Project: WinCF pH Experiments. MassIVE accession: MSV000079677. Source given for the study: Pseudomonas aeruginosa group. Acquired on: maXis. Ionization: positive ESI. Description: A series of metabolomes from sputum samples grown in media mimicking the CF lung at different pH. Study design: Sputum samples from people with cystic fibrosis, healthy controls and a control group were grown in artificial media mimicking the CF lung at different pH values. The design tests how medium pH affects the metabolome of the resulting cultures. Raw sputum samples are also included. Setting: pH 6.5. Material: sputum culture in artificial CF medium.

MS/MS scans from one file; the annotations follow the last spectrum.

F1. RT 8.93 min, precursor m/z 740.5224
684.2440 = 16, 603.5350 = 17 = C39H71O4+, 600.5042 = 18, 599.5058 = 100 = C39H67O4+, 430.3012 = 20,
313.2680 = 49, 308.3031 = 14, 184.0738 = 83 = C5H15NO4P+, 145.0510 = 14 = C9H7NO+•, 57.0135 = 13
F2. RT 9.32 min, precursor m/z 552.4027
550.6257 = 25, 550.3459 = 11, 413.3970 = 14 = C26H53O3+, 412.3866 = 24, 411.3837 = 100 = C26H51O3+,
381.3951 = 9, 380.3891 = 10 = C25H50NO+, 276.1234 = 9, 250.1404 = 9, 204.1374 = 15 = C13H18NO+
F3. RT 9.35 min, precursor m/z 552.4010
550.6270 = 23, 549.3365 = 17, 413.3889 = 11, 412.3893 = 30, 411.3796 = 100,
380.3864 = 34 = C25H50NO+, 225.0688 = 13, 204.1403 = 12, 155.0122 = 13, 137.1367 = 12
F4. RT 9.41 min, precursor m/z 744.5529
606.5584 = 6, 605.5458 = 12 = C39H73O4+, 603.5338 = 18 = C39H71O4+, 600.5068 = 6 = C35H71NO4P+, 417.3302 = 7,
220.1754 = 6, 185.0738 = 7, 184.1042 = 10, 184.0718 = 100 = C9H12O4+•, 124.9981 = 7
F5. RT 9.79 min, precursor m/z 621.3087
621.3062 = 14 = C33H51O7P2+ precursor, 565.2455 = 20 = C29H43O7P2+, 509.1845 = 100 = C25H35O7P2+, 453.1226 = 37 = C21H27O7P2+, 335.1772 = 16,
297.1269 = 15 = C22H17O+, 279.1131 = 66, 271.2054 = 33 = C19H27O+, 223.0509 = 54 = C11H12O3P+, 215.1393 = 17
F6. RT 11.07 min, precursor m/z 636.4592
634.5922 = 24, 634.4325 = 51, 633.4365 = 77, 632.5933 = 19, 496.4495 = 40,
495.4390 = 100 = C31H59O4+, 266.2812 = 19, 265.2684 = 24, 264.2671 = 46 = C18H34N+, 239.2403 = 22
F7. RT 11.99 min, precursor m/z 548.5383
546.5753 = 43, 545.5566 = 29, 534.5585 = 22, 424.5035 = 24, 381.4009 = 24,
282.2817 = 27, 270.3134 = 35 = C18H40N+, 264.2669 = 100 = C18H34N+, 125.1299 = 31, 101.0712 = 47
F8. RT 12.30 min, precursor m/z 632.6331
586.4349 = 23, 530.3853 = 34, 343.2250 = 21, 282.2769 = 34, 265.2738 = 21,
264.2678 = 100 = C18H34N+, 250.2532 = 28 = C17H32N+, 101.0685 = 23, 98.0694 = 23, 97.0751 = 21
F9. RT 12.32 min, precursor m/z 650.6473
648.5753 = 6, 633.6404 = 6, 632.6325 = 8 = C42H82NO2+, 292.2978 = 10 = C20H38N+, 283.2803 = 6,
282.2794 = 24 = C18H36NO+, 265.2715 = 14, 264.2693 = 100 = C18H34N+, 253.2729 = 7, 252.2699 = 13 = C17H34N+

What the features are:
F1 (740.5224): The ion is C41H75NO8P+. Class: Glycerophospholipids.
F2 (552.4027): Fragments are those of a lysophosphatidylethanolamine. Mass fits LPE 23:0, C28H58NO7P, as [M+H]+. Branching and the place of the chain on the backbone are not determined.
F3 (552.4010): Level 3: LPE 23:0 | C28H58NO7P | [M+H]+.
F4 (744.5529): The ion is C41H79NO8P+. Class: Glycerophospholipids. (p = 0.99)
F5 (621.3087): Likely formula C33H50O7P2 ([M+H]+, ion C33H51O7P2+). Class: Benzene and substituted derivatives. (p = 0.91).
Structure candidates for C33H50O7P2 [M+H]+, most likely first: CC(C)(C)c1ccc(OP2OCC3(CO2)COP(=O)(Oc2ccc(C(C)(C)C)cc2C(C)(C)C)OC3)c(C(C)(C)C)c1 (0.30); CC(C)(C)c1ccc(OP2(=O)OCC3(CO2)COP(=O)(c2ccc(C(C)(C)C)cc2C(C)(C)C)OC3)c(C(C)(C)C)c1 (in silico) (0.04); none of these (0.66)
F6 (636.4592): [M+H]+ of PE 28:0, C33H66NO8P (rule-based lipid annotation).
F7 (548.5383): Level 3: Cer 18:1;O2/18:0 | C36H71NO3 | [M+H-H2O]+. Double-bond positions are not determined.
F8 (632.6331): Fragments are those of a ceramide. Mass fits Cer 18:1;O2/24:0, C42H83NO3, as [M+H-H2O]+. Double-bond positions are not determined.
F9 (650.6473): [M+H]+ of Cer 18:1;O2/24:0, C42H83NO3 (rule-based lipid annotation).
